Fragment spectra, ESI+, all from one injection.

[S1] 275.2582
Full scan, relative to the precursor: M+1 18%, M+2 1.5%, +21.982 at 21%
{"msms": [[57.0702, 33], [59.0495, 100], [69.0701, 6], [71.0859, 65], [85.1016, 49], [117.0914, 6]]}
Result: Ion C16H35O3+, likely [M+H]+ of C16H34O3; structure open. Estimated probability 0.99. It comes off at 0.4 min. CE 35.
Ranked candidates for C16H34O3 [M+H]+: 11% 1-(1-decoxypropan-2-yloxy)propan-2-ol, CCCCCCCCCCOCC(C)OCC(C)O | 8% CC(C)CCCC(C)CCOCC(C)OCC(C)O (in silico) | 81% other
Peak formulas, by exact mass: 117.0914 = C6H13O2+ | 85.1016 = C6H13+ | 71.0859 = C5H11+ | 69.0701 = C5H9+ | 59.0495 = C3H7O+ | 57.0702 = C4H9+

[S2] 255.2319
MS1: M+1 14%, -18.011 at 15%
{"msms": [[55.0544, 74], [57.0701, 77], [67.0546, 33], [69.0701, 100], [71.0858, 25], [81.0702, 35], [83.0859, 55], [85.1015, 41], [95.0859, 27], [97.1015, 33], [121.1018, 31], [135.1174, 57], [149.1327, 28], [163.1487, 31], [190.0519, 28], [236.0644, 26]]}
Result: The ion is C16H31O2+. Likely class: Fatty Acyls. Estimated probability 1.00. It comes off at 0.4 min. CE 35.
Peak formulas, by exact mass: 135.1174 = C10H15+ | 121.1018 = C9H13+ | 97.1015 = C7H13+ | 95.0859 = C7H11+ | 85.1015 = C6H13+ | 83.0859 = C6H11+ | 81.0702 = C6H9+ | 71.0858 = C5H11+ | 69.0701 = C5H9+ | 67.0546 = C5H7+ | 57.0701 = C4H9+ | 55.0544 = C4H7+

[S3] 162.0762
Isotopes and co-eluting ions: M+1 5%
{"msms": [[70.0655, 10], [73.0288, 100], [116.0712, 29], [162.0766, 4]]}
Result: The ion is C6H12NO4+. Estimated probability 0.99. It comes off at 0.4 min. CE 35.
Peak formulas, by exact mass: 162.0766 = C6H12NO4+ (precursor) | 116.0712 = C5H10NO2+ (CH2O2 lost) | 73.0288 = C3H5O2+ (C3H7NO2 lost) | 70.0655 = C4H8N+ (C2H4O4 lost)

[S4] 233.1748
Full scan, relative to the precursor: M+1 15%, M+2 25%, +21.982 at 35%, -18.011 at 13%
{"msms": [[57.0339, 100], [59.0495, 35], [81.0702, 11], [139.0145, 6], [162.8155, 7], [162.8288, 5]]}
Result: The ion is C12H25O4+. Estimated probability 0.98. It comes off at 0.4 min. CE 35.
Ranked candidates: 5% C=CCOCC(C)OCC(C)OCC(C)O as [M+H]+ | 5% Tetrapropylene glycol, CC(O)COC(C)COC(C)COC(C)CO as [M+H-H2O]+ | 90% other
Peak formulas, by exact mass: 81.0702 = C6H9+ | 59.0495 = C3H7O+ | 57.0339 = C3H5O+

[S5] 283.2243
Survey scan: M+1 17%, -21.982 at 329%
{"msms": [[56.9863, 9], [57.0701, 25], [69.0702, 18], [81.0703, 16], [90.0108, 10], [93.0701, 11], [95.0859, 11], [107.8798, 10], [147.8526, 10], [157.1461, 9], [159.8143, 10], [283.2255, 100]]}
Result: Ion C15H32NaO3+, likely [M+Na]+ of C15H32O3; structure open. Likely class: Organooxygen compounds. This ion alone may not settle the call. Estimated probability 0.90. It comes off at 0.5 min. CE 35.
Peak formulas, by exact mass: 283.2255 = C15H32NaO3+ (precursor) | 95.0859 = C7H11+ | 93.0701 = C7H9+ | 81.0703 = C6H9+ | 69.0702 = C5H9+ | 57.0701 = C4H9+

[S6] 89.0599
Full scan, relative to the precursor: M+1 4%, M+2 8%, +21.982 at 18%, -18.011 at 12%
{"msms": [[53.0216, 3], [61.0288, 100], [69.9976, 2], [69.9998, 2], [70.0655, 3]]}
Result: The ion is C4H9O2+. Estimated probability 1.00. It comes off at 0.4 min. CE 35.
Peak formulas, by exact mass: 61.0288 = C2H5O2+ (C2H4 lost)

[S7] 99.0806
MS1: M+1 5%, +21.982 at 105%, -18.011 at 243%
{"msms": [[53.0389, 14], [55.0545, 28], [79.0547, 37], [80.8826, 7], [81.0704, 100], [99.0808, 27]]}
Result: Ion C6H11O+, likely [M+H]+ of C6H10O; structure open. Estimated probability 0.77. It comes off at 0.4 min. CE 35.
Ranked candidates for C6H10O [M+H]+: 21% Cyclohexanone, O=C1CCCCC1 | 8% 3-methylcyclopentanone, CC1CCC(=O)C1 | 7% 4-hexen-3-one, CC=CC(=O)CC | 64% other
Peak formulas, by exact mass: 99.0808 = C6H11O+ (precursor) | 81.0704 = C6H9+ (H2O lost) | 55.0545 = C4H7+ (C2H4O lost) | 53.0389 = C4H5+ (C2H6O lost)

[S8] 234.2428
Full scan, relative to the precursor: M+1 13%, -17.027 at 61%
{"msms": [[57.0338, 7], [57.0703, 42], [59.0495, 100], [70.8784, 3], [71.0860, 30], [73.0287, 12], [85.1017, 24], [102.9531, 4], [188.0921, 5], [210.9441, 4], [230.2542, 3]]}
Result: Ion C13H32NO2+, likely [M+NH4]+ of C13H28O2; structure open. Likely class: Organooxygen compounds. Estimated probability 0.92. It comes off at 0.4 min. CE 35.
Peak formulas, by exact mass: 85.1017 = C6H13+ | 71.0860 = C5H11+ | 59.0495 = C3H7O+ | 57.0703 = C4H9+ | 57.0338 = C3H5O+

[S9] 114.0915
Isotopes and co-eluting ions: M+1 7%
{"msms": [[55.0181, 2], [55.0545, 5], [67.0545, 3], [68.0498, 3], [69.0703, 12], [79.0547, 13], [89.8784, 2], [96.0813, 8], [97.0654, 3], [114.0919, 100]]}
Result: The ion is C6H12NO+. Estimated probability 1.00. It comes off at 0.5 min. CE 35.
Peak formulas, by exact mass: 114.0919 = C6H12NO+ (precursor) | 97.0654 = C6H9O+ (NH3 lost) | 96.0813 = C6H10N+ (H2O lost) | 79.0547 = C6H7+ (H2O + NH3 lost) | 69.0703 = C5H9+ (CH3NO lost) | 68.0498 = C4H6N+ (C2H6O lost) | 67.0545 = C5H7+ (CH5NO lost) | 55.0545 = C4H7+ (C2H5NO lost) | 55.0181 = C3H3O+ (C3H9N lost)

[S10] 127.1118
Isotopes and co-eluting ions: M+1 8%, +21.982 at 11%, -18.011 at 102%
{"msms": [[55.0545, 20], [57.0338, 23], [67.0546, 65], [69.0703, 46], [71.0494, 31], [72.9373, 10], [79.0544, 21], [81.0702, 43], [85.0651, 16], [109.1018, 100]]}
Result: Ion C8H15O+, likely [M+H]+ of C8H14O; structure open. Estimated probability 0.92. It comes off at 0.4 min. CE 35.
Peak formulas, by exact mass: 109.1018 = C8H13+ (H2O lost) | 85.0651 = C5H9O+ (C3H6 lost) | 81.0702 = C6H9+ (C2H6O lost) | 79.0544 = C6H7+ (C2H8O lost) | 71.0494 = C4H7O+ (C4H8 lost) | 69.0703 = C5H9+ (C3H6O lost) | 67.0546 = C5H7+ (C3H8O lost) | 57.0338 = C3H5O+ (C5H10 lost) | 55.0545 = C4H7+ (C4H8O lost)

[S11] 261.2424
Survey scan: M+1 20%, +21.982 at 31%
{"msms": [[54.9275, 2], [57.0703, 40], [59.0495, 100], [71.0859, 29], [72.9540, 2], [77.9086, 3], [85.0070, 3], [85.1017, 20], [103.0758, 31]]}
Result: Ion C15H33O3+, likely [M+H]+ of C15H32O3; structure open. Likely class: Organooxygen compounds. Estimated probability 0.97. It comes off at 0.5 min. CE 35.
Ranked candidates for C15H32O3 [M+H]+: 45% 1-[2-(2-methoxyethoxy)ethoxy]decane, CCCCCCCCCCOCCOCCOC | 55% other
Peak formulas, by exact mass: 103.0758 = C5H11O2+ | 85.1017 = C6H13+ | 71.0859 = C5H11+ | 59.0495 = C3H7O+ | 57.0703 = C4H9+

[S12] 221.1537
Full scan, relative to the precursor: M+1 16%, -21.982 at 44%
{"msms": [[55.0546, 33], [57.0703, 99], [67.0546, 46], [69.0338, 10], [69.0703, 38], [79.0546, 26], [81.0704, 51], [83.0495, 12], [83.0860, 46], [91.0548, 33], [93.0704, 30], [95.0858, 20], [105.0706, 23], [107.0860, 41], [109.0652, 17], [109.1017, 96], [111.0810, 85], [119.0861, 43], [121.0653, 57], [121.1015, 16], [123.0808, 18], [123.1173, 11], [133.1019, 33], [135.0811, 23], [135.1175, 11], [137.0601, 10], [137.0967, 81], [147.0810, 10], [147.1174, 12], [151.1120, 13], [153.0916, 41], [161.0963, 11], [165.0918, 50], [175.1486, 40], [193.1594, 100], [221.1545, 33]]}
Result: The ion is C14H21O2+. Estimated probability 1.00. It comes off at 0.4 min. CE 35.
Peak formulas, by exact mass: 221.1545 = C14H21O2+ (precursor) | 193.1594 = C13H21O+ (CO lost) | 175.1486 = C13H19+ (CH2O2 lost) | 165.0918 = C10H13O2+ (C4H8 lost) | 161.0963 = C11H13O+ (C3H8O lost) | 153.0916 = C9H13O2+ (C5H8 lost) | 151.1120 = C10H15O+ (C4H6O lost) | 147.1174 = C11H15+ (C3H6O2 lost) | 147.0810 = C10H11O+ (C4H10O lost) | 137.0967 = C9H13O+ (C5H8O lost) | 137.0601 = C8H9O2+ (C6H12 lost) | 135.1175 = C10H15+ (C4H6O2 lost) | 135.0811 = C9H11O+ (C5H10O lost) | 133.1019 = C10H13+ (C4H8O2 lost) | 123.1173 = C9H15+ (C5H6O2 lost) | 123.0808 = C8H11O+ (C6H10O lost) | 121.1015 = C9H13+ | 121.0653 = C8H9O+ | 119.0861 = C9H11+ | 111.0810 = C7H11O+ | 109.1017 = C8H13+ | 109.0652 = C7H9O+ | 107.0860 = C8H11+ | 105.0706 = C8H9+ | 95.0858 = C7H11+ | 93.0704 = C7H9+ | 91.0548 = C7H7+ | 83.0860 = C6H11+ | 83.0495 = C5H7O+ | 81.0704 = C6H9+ | 79.0546 = C6H7+ | 69.0703 = C5H9+ | 69.0338 = C4H5O+ | 67.0546 = C5H7+ | 57.0703 = C4H9+ | 55.0546 = C4H7+

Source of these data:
Source: Vibrio cholerae
Instrument: Thermo Fusion Orbitrap
Sample: material: bacterial cells; method: rp pos; strain: N16961 background; sample source: Bacterial origin; factor: mutanat
Dataset: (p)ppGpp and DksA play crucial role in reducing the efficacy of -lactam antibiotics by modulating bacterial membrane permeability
